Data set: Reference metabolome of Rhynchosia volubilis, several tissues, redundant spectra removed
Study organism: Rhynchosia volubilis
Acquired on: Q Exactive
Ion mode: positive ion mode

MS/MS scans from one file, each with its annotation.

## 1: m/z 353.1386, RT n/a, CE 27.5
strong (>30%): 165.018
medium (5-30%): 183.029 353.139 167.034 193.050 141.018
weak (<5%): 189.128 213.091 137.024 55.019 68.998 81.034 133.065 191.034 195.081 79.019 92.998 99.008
Ion formula C21H21O5+; adduct and structure open. Estimated probability 0.99.
Peaks:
- m/z 137.024 C7H5O3+
- m/z 141.018 C6H5O4+
- m/z 165.018 C8H5O4+ (loss of C13H16O)
- m/z 167.034 C8H7O4+ (loss of C13H14O)
- m/z 183.029 C8H7O5+ (loss of C13H14)
- m/z 189.128 C13H17O+ (loss of C8H4O4)
- m/z 193.050 C10H9O4+ (loss of C11H12O)
- m/z 213.091 C14H13O2+ (loss of C7H8O3)
- m/z 353.139 C21H21O5+ (precursor)

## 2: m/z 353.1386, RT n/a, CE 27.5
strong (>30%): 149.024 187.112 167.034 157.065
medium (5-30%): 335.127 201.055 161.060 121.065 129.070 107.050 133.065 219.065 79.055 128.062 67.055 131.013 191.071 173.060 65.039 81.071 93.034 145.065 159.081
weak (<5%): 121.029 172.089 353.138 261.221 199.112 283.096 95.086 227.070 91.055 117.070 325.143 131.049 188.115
Ion formula C21H21O5+; adduct and structure open. Estimated probability 0.98.
Peaks:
- m/z 65.039 C5H5+
- m/z 67.055 C5H7+
- m/z 79.055 C6H7+
- m/z 81.071 C6H9+
- m/z 93.034 C6H5O+
- m/z 107.050 C7H7O+
- m/z 121.029 C7H5O2+
- m/z 121.065 C8H9O+
- m/z 129.070 C10H9+
- m/z 133.065 C9H9O+
- m/z 145.065 C10H9O+
- m/z 149.024 C8H5O3+
- m/z 157.065 C11H9O+ (loss of C10H12O4)
- m/z 159.081 C11H11O+ (loss of C10H10O4)
- m/z 161.060 C10H9O2+ (loss of C11H12O3)
- m/z 167.034 C8H7O4+ (loss of C13H14O)
- m/z 173.060 C11H9O2+ (loss of C10H12O3)
- m/z 187.112 C13H15O+ (loss of C8H6O4)
- m/z 191.071 C11H11O3+ (loss of C10H10O2)
- m/z 201.055 C12H9O3+ (loss of C9H12O2)
- m/z 219.065 C12H11O4+ (loss of C9H10O)
- m/z 335.127 C21H19O4+ (loss of H2O)
- m/z 353.138 C21H21O5+ (precursor)

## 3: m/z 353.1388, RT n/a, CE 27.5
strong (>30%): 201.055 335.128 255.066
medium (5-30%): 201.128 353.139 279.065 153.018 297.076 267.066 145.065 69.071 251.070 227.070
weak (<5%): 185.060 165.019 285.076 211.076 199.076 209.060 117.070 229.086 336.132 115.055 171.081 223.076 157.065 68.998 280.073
Ion formula C21H21O5+; adduct and structure open. Estimated probability 1.00.
Peaks:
- m/z 69.071 C5H9+
- m/z 145.065 C10H9O+
- m/z 153.018 C7H5O4+
- m/z 165.019 C8H5O4+ (loss of C13H16O)
- m/z 185.060 C12H9O2+ (loss of C9H12O3)
- m/z 201.055 C12H9O3+ (loss of C9H12O2)
- m/z 201.128 C14H17O+ (loss of C7H4O4)
- m/z 227.070 C14H11O3+ (loss of C7H10O2)
- m/z 251.070 C16H11O3+ (loss of C5H10O2)
- m/z 255.066 C15H11O4+ (loss of C6H10O)
- m/z 267.066 C16H11O4+ (loss of C5H10O)
- m/z 279.065 C17H11O4+ (loss of C4H10O)
- m/z 285.076 C16H13O5+ (loss of C5H8)
- m/z 297.076 C17H13O5+ (loss of C4H8)
- m/z 335.128 C21H19O4+ (loss of H2O)
- m/z 353.139 C21H21O5+ (precursor)

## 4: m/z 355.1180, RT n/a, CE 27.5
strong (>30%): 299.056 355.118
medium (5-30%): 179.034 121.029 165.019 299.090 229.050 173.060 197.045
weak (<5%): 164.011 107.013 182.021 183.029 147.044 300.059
Ion formula C20H19O6+; adduct and structure open. Estimated probability 1.00.
Peaks:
- m/z 121.029 C7H5O2+
- m/z 165.019 C8H5O4+ (loss of C12H14O2)
- m/z 173.060 C11H9O2+ (loss of C9H10O4)
- m/z 179.034 C9H7O4+ (loss of C11H12O2)
- m/z 197.045 C9H9O5+ (loss of C11H10O)
- m/z 229.050 C13H9O4+ (loss of C7H10O2)
- m/z 299.056 C16H11O6+ (loss of C4H8)
- m/z 355.118 C20H19O6+ (precursor)

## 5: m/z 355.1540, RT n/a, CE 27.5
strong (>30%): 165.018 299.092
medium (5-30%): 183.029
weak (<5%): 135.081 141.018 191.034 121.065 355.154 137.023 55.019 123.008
Ion formula C21H23O5+; adduct and structure open. Likely class: Flavonoids. Estimated probability 1.00.
Possible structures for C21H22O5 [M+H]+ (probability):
- 4'-o-methyl-8-prenylnaringenin, COc1ccc(C2CC(=O)c3c(O)cc(O)c(CC=C(C)C)c3O2)cc1 12%
- COc1ccc(C2CC(=O)c3c(cc(O)c(CC=C(C)C)c3O)O2)cc1 6%
- none of these 82%
Peaks:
- m/z 135.081 C9H11O+
- m/z 141.018 C6H5O4+
- m/z 165.018 C8H5O4+ (loss of C13H18O)
- m/z 183.029 C8H7O5+ (loss of C13H16)
- m/z 299.092 C17H15O5+ (loss of C4H8)
- m/z 355.154 C21H23O5+ (precursor)

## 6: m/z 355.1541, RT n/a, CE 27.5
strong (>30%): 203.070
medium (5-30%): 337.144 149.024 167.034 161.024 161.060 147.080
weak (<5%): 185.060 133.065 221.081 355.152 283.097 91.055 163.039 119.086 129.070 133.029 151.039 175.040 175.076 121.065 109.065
Ion formula C21H23O5+; adduct and structure open. Estimated probability 1.00.
Peaks:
- m/z 133.065 C9H9O+
- m/z 147.080 C10H11O+
- m/z 149.024 C8H5O3+
- m/z 161.024 C9H5O3+ (loss of C12H18O2)
- m/z 161.060 C10H9O2+ (loss of C11H14O3)
- m/z 167.034 C8H7O4+ (loss of C13H16O)
- m/z 185.060 C12H9O2+ (loss of C9H14O3)
- m/z 203.070 C12H11O3+ (loss of C9H12O2)
- m/z 337.144 C21H21O4+ (loss of H2O)
- m/z 355.152 C21H23O5+ (precursor)

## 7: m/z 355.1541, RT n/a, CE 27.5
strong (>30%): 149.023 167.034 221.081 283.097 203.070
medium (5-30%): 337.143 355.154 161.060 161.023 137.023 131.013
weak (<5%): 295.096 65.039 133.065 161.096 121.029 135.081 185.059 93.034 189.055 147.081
Ion formula C21H23O5+; adduct and structure open. Estimated probability 1.00.
Peaks:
- m/z 137.023 C7H5O3+
- m/z 149.023 C8H5O3+
- m/z 161.023 C9H5O3+ (loss of C12H18O2)
- m/z 161.060 C10H9O2+ (loss of C11H14O3)
- m/z 167.034 C8H7O4+ (loss of C13H16O)
- m/z 203.070 C12H11O3+ (loss of C9H12O2)
- m/z 221.081 C12H13O4+ (loss of C9H10O)
- m/z 283.097 C17H15O4+ (loss of C4H8O)
- m/z 337.143 C21H21O4+ (loss of H2O)
- m/z 355.154 C21H23O5+ (precursor)

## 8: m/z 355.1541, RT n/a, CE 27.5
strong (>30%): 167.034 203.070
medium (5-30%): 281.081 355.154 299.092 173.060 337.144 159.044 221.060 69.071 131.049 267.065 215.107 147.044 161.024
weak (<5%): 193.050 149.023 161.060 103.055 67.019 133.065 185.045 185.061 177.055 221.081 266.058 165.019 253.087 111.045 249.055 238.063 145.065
Ion formula C21H23O5+; adduct and structure open. Estimated probability 1.00.
Peaks:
- m/z 69.071 C5H9+
- m/z 103.055 C8H7+
- m/z 131.049 C9H7O+
- m/z 147.044 C9H7O2+
- m/z 149.023 C8H5O3+
- m/z 159.044 C10H7O2+ (loss of C11H16O3)
- m/z 161.024 C9H5O3+ (loss of C12H18O2)
- m/z 161.060 C10H9O2+ (loss of C11H14O3)
- m/z 167.034 C8H7O4+ (loss of C13H16O)
- m/z 173.060 C11H9O2+ (loss of C10H14O3)
- m/z 193.050 C10H9O4+ (loss of C11H14O)
- m/z 203.070 C12H11O3+ (loss of C9H12O2)
- m/z 215.107 C14H15O2+ (loss of C7H8O3)
- m/z 221.060 C15H9O2+ (loss of C6H14O3)
- m/z 281.081 C17H13O4+ (loss of C4H10O)
- m/z 299.092 C17H15O5+ (loss of C4H8)
- m/z 337.144 C21H21O4+ (loss of H2O)
- m/z 355.154 C21H23O5+ (precursor)

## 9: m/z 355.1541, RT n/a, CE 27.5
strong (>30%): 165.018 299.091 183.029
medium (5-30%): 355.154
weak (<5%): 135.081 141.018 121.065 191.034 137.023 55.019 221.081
Ion formula C21H23O5+; adduct and structure open. Likely class: Flavonoids. Estimated probability 1.00.
Possible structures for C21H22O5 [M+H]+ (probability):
- 4'-o-methyl-8-prenylnaringenin, COc1ccc(C2CC(=O)c3c(O)cc(O)c(CC=C(C)C)c3O2)cc1 12%
- COc1ccc(C2CC(=O)c3c(cc(O)c(CC=C(C)C)c3O)O2)cc1 6%
- none of these 82%
Peaks:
- m/z 121.065 C8H9O+
- m/z 135.081 C9H11O+
- m/z 141.018 C6H5O4+
- m/z 165.018 C8H5O4+ (loss of C13H18O)
- m/z 183.029 C8H7O5+ (loss of C13H16)
- m/z 299.091 C17H15O5+ (loss of C4H8)
- m/z 355.154 C21H23O5+ (precursor)

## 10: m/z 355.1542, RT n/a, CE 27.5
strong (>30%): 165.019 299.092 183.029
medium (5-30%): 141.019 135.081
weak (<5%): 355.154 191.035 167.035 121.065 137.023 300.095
Ion formula C21H23O5+; adduct and structure open. Likely class: Flavonoids. Estimated probability 1.00.
Possible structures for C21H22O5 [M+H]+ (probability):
- 4'-o-methyl-8-prenylnaringenin, COc1ccc(C2CC(=O)c3c(O)cc(O)c(CC=C(C)C)c3O2)cc1 12%
- COc1ccc(C2CC(=O)c3c(cc(O)c(CC=C(C)C)c3O)O2)cc1 6%
- none of these 82%
Peaks:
- m/z 135.081 C9H11O+
- m/z 141.019 C6H5O4+
- m/z 165.019 C8H5O4+ (loss of C13H18O)
- m/z 183.029 C8H7O5+ (loss of C13H16)
- m/z 299.092 C17H15O5+ (loss of C4H8)
- m/z 355.154 C21H23O5+ (precursor)

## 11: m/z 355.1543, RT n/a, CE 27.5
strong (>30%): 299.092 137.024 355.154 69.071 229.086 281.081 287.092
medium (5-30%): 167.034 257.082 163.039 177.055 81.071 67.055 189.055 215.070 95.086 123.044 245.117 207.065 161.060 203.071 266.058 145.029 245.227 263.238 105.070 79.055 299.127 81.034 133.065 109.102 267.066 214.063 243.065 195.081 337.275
C21H23O5+; most likely C21H22O5 as [M+H]+. No structure assigned. Estimated probability 0.99.
Possible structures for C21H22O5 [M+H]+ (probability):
- 5-deoxyabyssinin II, COc1cc(C2CC(=O)c3ccc(O)cc3O2)cc(CC=C(C)C)c1O 16%
- abyssinone D, COc1cc(C=CC(=O)c2ccc(O)cc2O)cc(CC=C(C)C)c1O 5%
- Erylatissin C, COc1c(O)cc(C2CC(=O)c3ccc(O)cc3O2)cc1CC=C(C)C 5%
- none of these 74%
Peaks:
- m/z 67.055 C5H7+
- m/z 69.071 C5H9+
- m/z 79.055 C6H7+
- m/z 81.034 C5H5O+
- m/z 81.071 C6H9+
- m/z 95.086 C7H11+
- m/z 105.070 C8H9+
- m/z 109.102 C8H13+
- m/z 123.044 C7H7O2+
- m/z 133.065 C9H9O+
- m/z 137.024 C7H5O3+
- m/z 145.029 C9H5O2+
- m/z 161.060 C10H9O2+ (loss of C11H14O3)
- m/z 163.039 C9H7O3+ (loss of C12H16O2)
- m/z 167.034 C8H7O4+ (loss of C13H16O)
- m/z 177.055 C10H9O3+ (loss of C11H14O2)
- m/z 189.055 C11H9O3+ (loss of C10H14O2)
- m/z 195.081 C14H11O+ (loss of C7H12O4)
- m/z 203.071 C12H11O3+ (loss of C9H12O2)
- m/z 207.065 C11H11O4+ (loss of C10H12O)
- m/z 215.070 C13H11O3+ (loss of C8H12O2)
- m/z 229.086 C14H13O3+ (loss of C7H10O2)
- m/z 243.065 C14H11O4+ (loss of C7H12O)
- m/z 257.082 C15H13O4+ (loss of C6H10O)
- m/z 267.066 C16H11O4+ (loss of C5H12O)
- m/z 281.081 C17H13O4+ (loss of C4H10O)
- m/z 287.092 C16H15O5+ (loss of C5H8)
- m/z 299.092 C17H15O5+ (loss of C4H8)
- m/z 355.154 C21H23O5+ (precursor)

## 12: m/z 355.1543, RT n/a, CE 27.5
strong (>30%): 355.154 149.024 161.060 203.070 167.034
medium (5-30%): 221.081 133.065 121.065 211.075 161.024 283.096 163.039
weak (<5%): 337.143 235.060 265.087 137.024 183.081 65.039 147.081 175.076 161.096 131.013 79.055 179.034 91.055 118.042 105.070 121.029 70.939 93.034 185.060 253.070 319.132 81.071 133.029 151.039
Ion formula C21H23O5+; adduct and structure open. Estimated probability 1.00.
Peaks:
- m/z 65.039 C5H5+
- m/z 79.055 C6H7+
- m/z 91.055 C7H7+
- m/z 121.065 C8H9O+
- m/z 133.065 C9H9O+
- m/z 137.024 C7H5O3+
- m/z 147.081 C10H11O+
- m/z 149.024 C8H5O3+
- m/z 161.024 C9H5O3+ (loss of C12H18O2)
- m/z 161.060 C10H9O2+ (loss of C11H14O3)
- m/z 161.096 C11H13O+ (loss of C10H10O4)
- m/z 163.039 C9H7O3+ (loss of C12H16O2)
- m/z 167.034 C8H7O4+ (loss of C13H16O)
- m/z 175.076 C11H11O2+ (loss of C10H12O3)
- m/z 179.034 C9H7O4+ (loss of C12H16O)
- m/z 183.081 C13H11O+ (loss of C8H12O4)
- m/z 203.070 C12H11O3+ (loss of C9H12O2)
- m/z 211.075 C14H11O2+ (loss of C7H12O3)
- m/z 221.081 C12H13O4+ (loss of C9H10O)
- m/z 235.060 C12H11O5+ (loss of C9H12)
- m/z 265.087 C17H13O3+ (loss of C4H10O2)
- m/z 283.096 C17H15O4+ (loss of C4H8O)
- m/z 337.143 C21H21O4+ (loss of H2O)
- m/z 355.154 C21H23O5+ (precursor)

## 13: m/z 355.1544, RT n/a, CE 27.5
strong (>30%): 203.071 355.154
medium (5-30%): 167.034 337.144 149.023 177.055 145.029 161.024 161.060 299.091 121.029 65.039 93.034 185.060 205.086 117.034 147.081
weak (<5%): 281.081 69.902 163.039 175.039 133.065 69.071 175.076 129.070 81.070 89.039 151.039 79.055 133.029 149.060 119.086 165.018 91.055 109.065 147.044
Ion formula C21H23O5+; adduct and structure open. Estimated probability 1.00.
Peaks:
- m/z 65.039 C5H5+
- m/z 93.034 C6H5O+
- m/z 117.034 C8H5O+
- m/z 121.029 C7H5O2+
- m/z 145.029 C9H5O2+
- m/z 147.081 C10H11O+
- m/z 149.023 C8H5O3+
- m/z 161.024 C9H5O3+ (loss of C12H18O2)
- m/z 161.060 C10H9O2+ (loss of C11H14O3)
- m/z 163.039 C9H7O3+ (loss of C12H16O2)
- m/z 167.034 C8H7O4+ (loss of C13H16O)
- m/z 177.055 C10H9O3+ (loss of C11H14O2)
- m/z 185.060 C12H9O2+ (loss of C9H14O3)
- m/z 203.071 C12H11O3+ (loss of C9H12O2)
- m/z 205.086 C12H13O3+ (loss of C9H10O2)
- m/z 281.081 C17H13O4+ (loss of C4H10O)
- m/z 337.144 C21H21O4+ (loss of H2O)
- m/z 355.154 C21H23O5+ (precursor)

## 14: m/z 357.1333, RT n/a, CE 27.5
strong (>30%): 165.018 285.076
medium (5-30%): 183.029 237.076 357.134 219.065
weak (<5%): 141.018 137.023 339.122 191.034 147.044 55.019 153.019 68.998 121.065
Ion formula C20H21O6+; adduct and structure open. Estimated probability 1.00.
Peaks:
- m/z 165.018 C8H5O4+ (loss of C12H16O2)
- m/z 183.029 C8H7O5+ (loss of C12H14O)
- m/z 219.065 C12H11O4+ (loss of C8H10O2)
- m/z 237.076 C12H13O5+ (loss of C8H8O)
- m/z 285.076 C16H13O5+ (loss of C4H8O)
- m/z 357.134 C20H21O6+ (precursor)

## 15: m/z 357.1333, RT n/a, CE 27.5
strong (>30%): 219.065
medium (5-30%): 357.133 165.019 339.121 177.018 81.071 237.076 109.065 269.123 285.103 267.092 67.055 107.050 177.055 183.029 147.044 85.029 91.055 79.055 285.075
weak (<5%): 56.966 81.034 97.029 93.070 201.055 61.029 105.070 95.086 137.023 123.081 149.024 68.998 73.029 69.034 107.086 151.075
Ion formula C20H21O6+; adduct and structure open. Estimated probability 1.00.
Peaks:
- m/z 61.029 C2H5O2+
- m/z 67.055 C5H7+
- m/z 79.055 C6H7+
- m/z 81.034 C5H5O+
- m/z 81.071 C6H9+
- m/z 85.029 C4H5O2+
- m/z 91.055 C7H7+
- m/z 93.070 C7H9+
- m/z 95.086 C7H11+
- m/z 97.029 C5H5O2+
- m/z 105.070 C8H9+
- m/z 107.050 C7H7O+
- m/z 109.065 C7H9O+
- m/z 147.044 C9H7O2+
- m/z 165.019 C8H5O4+ (loss of C12H16O2)
- m/z 177.018 C9H5O4+ (loss of C11H16O2)
- m/z 177.055 C10H9O3+ (loss of C10H12O3)
- m/z 183.029 C8H7O5+ (loss of C12H14O)
- m/z 201.055 C12H9O3+ (loss of C8H12O3)
- m/z 219.065 C12H11O4+ (loss of C8H10O2)
- m/z 237.076 C12H13O5+ (loss of C8H8O)
- m/z 357.133 C20H21O6+ (precursor)

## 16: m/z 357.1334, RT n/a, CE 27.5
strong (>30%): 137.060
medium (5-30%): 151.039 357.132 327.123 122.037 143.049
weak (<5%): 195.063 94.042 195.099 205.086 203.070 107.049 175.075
Ion formula C20H21O6+; adduct and structure open. Estimated probability 1.00.
Possible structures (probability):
- Pluviatilol, COc1cc(C2OCC3C(c4ccc5c(c4)OCO5)OCC23)ccc1O as [M+H]+ 30%
- 6-hydroxypinoresinol, COc1cc(C2OCC3C2COC3(O)c2ccc(O)c(OC)c2)ccc1O as [M+H-H2O]+ 22%
- 4alpha-hydroxypinoresinol, COc1cc(C2OC(O)C3C(c4ccc(O)c(OC)c4)OCC23)ccc1O as [M+H-H2O]+ 8%
- COc1cc(C2OCC3(OC3c3ccc(O)c(OC)c3)C2CO)ccc1O as [M+H-H2O]+ 5%
- none of these 35%
Peaks:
- m/z 137.060 C8H9O2+
- m/z 143.049 C10H7O+
- m/z 151.039 C8H7O3+
- m/z 327.123 C19H19O5+ (loss of CH2O)
- m/z 357.132 C20H21O6+ (precursor)

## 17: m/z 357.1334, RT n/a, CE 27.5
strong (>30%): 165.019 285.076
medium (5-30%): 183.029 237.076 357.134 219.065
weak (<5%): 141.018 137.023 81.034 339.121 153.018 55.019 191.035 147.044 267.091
C20H21O6+; most likely C20H20O6 as [M+H]+. No structure assigned. Estimated probability 0.80.
Peaks:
- m/z 137.023 C7H5O3+
- m/z 141.018 C6H5O4+
- m/z 165.019 C8H5O4+ (loss of C12H16O2)
- m/z 183.029 C8H7O5+ (loss of C12H14O)
- m/z 219.065 C12H11O4+ (loss of C8H10O2)
- m/z 237.076 C12H13O5+ (loss of C8H8O)
- m/z 285.076 C16H13O5+ (loss of C4H8O)
- m/z 357.134 C20H21O6+ (precursor)

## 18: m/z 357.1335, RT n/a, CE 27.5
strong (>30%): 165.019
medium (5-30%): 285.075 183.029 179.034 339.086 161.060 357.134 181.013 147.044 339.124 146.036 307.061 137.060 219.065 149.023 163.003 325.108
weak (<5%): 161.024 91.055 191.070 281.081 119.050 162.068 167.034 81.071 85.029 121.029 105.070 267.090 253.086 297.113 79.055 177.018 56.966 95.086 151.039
Ion formula C20H21O6+; adduct and structure open. Estimated probability 1.00.
Peaks:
- m/z 91.055 C7H7+
- m/z 137.060 C8H9O2+
- m/z 147.044 C9H7O2+
- m/z 149.023 C8H5O3+
- m/z 161.024 C9H5O3+ (loss of C11H16O3)
- m/z 161.060 C10H9O2+ (loss of C10H12O4)
- m/z 165.019 C8H5O4+ (loss of C12H16O2)
- m/z 179.034 C9H7O4+ (loss of C11H14O2)
- m/z 181.013 C8H5O5+ (loss of C12H16O)
- m/z 183.029 C8H7O5+ (loss of C12H14O)
- m/z 191.070 C11H11O3+ (loss of C9H10O3)
- m/z 219.065 C12H11O4+ (loss of C8H10O2)
- m/z 281.081 C17H13O4+ (loss of C3H8O2)
- m/z 285.075 C16H13O5+ (loss of C4H8O)
- m/z 325.108 C19H17O5+ (loss of CH4O)
- m/z 339.124 C20H19O5+ (loss of H2O)
- m/z 357.134 C20H21O6+ (precursor)
